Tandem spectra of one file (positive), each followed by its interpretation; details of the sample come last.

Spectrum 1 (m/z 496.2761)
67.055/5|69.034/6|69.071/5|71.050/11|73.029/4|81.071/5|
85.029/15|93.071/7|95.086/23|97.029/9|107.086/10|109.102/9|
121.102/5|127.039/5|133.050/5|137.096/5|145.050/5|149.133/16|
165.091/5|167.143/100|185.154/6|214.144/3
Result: C22H42NO11+; most likely C22H38O11 as [M+NH4]+. No structure assigned. Energy setting: 27.5.

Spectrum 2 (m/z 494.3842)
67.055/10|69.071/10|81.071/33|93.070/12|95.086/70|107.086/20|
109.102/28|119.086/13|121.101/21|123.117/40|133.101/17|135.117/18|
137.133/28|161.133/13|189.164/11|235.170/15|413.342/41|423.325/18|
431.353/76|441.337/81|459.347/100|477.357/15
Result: Composition C29H52NO5+; not identified further. Energy setting: 27.5.

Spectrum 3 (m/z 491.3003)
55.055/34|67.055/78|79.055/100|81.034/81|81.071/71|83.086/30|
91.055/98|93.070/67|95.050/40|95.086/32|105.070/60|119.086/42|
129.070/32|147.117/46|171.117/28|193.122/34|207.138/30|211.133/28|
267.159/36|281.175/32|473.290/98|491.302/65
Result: Composition C28H43O7+; not identified further. Energy setting: 27.5.

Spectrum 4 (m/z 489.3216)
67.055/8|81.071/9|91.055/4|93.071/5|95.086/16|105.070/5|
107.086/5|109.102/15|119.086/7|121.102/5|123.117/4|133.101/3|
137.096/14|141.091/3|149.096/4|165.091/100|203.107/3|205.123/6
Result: Composition C29H45O6+; not identified further. Energy setting: 27.5.

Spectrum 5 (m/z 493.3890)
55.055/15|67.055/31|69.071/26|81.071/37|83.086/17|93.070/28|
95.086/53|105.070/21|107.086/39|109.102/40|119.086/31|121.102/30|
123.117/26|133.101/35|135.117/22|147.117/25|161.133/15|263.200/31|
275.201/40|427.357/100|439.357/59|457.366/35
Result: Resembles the [M+H-H2O]+ spectrum of Panaxatriol (CC1(C)CCCC(C)(C2CCC3(C)C2C(O)CC2C4(C)CCC(O)C(C)(C)C4C(O)CC23C)O1, m/z 459.3833); the precursor differs by +H2O2. Ion formula C30H53O5+. The scaffold is a hypothesis. Energy setting: 27.5.

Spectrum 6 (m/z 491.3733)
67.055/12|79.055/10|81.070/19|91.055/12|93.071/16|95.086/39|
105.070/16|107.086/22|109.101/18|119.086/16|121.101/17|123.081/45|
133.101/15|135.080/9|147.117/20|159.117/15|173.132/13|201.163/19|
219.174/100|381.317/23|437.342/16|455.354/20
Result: Composition C30H51O5+; not identified further. Energy setting: 27.5.

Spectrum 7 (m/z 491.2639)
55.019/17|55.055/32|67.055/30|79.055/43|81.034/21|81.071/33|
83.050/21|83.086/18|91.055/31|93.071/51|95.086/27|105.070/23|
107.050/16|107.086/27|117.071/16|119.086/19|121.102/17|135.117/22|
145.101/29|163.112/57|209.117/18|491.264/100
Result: Level 4: C27H38O8 | [M+H]+. Energy setting: 27.5.

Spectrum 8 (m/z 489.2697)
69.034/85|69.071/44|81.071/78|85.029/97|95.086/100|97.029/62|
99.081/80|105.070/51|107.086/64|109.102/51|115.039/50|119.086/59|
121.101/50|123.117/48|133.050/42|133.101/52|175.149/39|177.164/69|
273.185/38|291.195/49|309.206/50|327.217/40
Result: Composition C24H41O10+; not identified further. Energy setting: 27.5.

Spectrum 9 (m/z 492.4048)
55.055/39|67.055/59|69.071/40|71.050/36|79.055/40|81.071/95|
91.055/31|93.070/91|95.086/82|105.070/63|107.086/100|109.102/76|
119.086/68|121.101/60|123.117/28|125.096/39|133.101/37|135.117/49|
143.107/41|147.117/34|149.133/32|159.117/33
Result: C30H54NO4+; most likely C30H50O4 as [M+NH4]+. No structure assigned. Energy setting: 27.5.

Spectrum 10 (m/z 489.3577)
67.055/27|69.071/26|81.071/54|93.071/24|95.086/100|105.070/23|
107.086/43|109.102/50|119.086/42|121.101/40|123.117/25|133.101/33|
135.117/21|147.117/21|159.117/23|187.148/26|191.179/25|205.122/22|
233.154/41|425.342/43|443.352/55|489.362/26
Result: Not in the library, but it fragments like Ursolic acid (CC1CCC2(C(=O)O)CCC3(C)C(=CCC4C5(C)CCC(O)C(C)(C)C5CCC43C)C2C1C) offset by +31.9898 = +O2. Ion C30H49O5+, neutral C30H48O5. Probably two more oxygens; the site is not known. The link is tentative. Energy setting: 27.5.

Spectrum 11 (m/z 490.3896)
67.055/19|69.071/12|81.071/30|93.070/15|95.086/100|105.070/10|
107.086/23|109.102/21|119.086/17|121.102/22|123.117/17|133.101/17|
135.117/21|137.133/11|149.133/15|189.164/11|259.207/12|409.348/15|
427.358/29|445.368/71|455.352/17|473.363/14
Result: C30H52NO4+; most likely C30H48O4 as [M+NH4]+. No structure assigned. Energy setting: 27.5.

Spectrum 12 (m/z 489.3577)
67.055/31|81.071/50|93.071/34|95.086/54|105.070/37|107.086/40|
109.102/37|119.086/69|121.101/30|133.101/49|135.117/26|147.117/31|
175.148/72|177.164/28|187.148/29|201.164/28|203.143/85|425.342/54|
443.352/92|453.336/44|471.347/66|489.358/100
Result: Composition C30H49O5+; not identified further. Class: Prenol lipids. Energy setting: 27.5.

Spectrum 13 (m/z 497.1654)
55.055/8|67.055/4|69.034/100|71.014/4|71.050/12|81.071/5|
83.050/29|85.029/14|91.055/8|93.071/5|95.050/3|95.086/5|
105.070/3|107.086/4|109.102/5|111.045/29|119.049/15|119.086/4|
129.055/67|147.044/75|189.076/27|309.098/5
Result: Composition C23H29O12+; not identified further. Energy setting: 27.5.

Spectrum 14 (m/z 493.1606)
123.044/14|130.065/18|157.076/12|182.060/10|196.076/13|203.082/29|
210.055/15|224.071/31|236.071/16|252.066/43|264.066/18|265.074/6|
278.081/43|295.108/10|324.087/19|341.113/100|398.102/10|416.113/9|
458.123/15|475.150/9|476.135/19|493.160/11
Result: C26H25N2O8+; most likely C26H24N2O8 as [M+H]+. No structure assigned. Energy setting: 27.5.

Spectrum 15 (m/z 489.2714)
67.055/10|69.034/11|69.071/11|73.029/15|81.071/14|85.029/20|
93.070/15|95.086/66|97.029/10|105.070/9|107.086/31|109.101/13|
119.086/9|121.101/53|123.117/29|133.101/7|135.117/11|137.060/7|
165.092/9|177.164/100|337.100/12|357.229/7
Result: Composition C24H41O10+; not identified further. Energy setting: 27.5.

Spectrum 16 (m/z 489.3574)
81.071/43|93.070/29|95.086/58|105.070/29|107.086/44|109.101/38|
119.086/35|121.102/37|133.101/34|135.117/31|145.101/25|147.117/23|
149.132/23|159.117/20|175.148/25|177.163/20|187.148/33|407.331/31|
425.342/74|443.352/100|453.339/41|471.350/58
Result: Composition C30H49O5+; not identified further. Energy setting: 27.5.

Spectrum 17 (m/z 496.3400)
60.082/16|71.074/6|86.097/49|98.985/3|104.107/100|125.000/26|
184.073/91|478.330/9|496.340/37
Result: lysophosphatidylcholine; LPC 16:0; C24H50NO7P; [M+H]+. Energy setting: 27.5.

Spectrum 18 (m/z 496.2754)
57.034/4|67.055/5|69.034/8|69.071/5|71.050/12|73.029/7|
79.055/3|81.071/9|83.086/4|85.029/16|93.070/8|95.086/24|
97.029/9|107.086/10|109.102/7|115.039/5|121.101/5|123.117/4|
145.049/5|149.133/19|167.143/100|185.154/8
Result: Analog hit: a known compound | CC1CCC2(O1)C(C)(C)CC(OC1OC(COC3OCC(O)(CO)C3O)C(O)C(O)C1O)CC2(C)O | [M+NH4]+ | delta -44.0262 | -C2H4O. Formula C22H38O11, [M+NH4]+. The scaffold is a hypothesis. Energy setting: 27.5.

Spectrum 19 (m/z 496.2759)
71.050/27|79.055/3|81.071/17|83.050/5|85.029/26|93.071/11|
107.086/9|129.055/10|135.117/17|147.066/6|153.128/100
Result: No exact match. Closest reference: 2-(hydroxymethyl)-6-(6-hydroxy-6-methyl-3-propan-2-ylcyclohex-3-en-1-yl)oxyoxane-3,4,5-triol, CC(C)C1=CCC(C)(O)C(OC2OC(CO)C(O)C(O)C2O)C1 ([M+NH4]+ 350.2173), shifted by +146.0579 (+C6H10O4). So [M+NH4]+ of C22H38O11. The link is tentative. Energy setting: 27.5.

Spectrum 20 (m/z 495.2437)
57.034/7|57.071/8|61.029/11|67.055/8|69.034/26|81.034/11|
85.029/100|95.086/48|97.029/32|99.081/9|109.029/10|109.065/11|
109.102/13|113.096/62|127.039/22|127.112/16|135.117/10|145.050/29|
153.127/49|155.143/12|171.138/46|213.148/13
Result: Composition C22H39O12+; not identified further. Energy setting: 27.5.

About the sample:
Organism listed for the study: Camellia sinensis
Mass spectrometer: Q Exactive
Title: Reference metabolome of Camellia sinensis, several tissues, redundant spectra removed
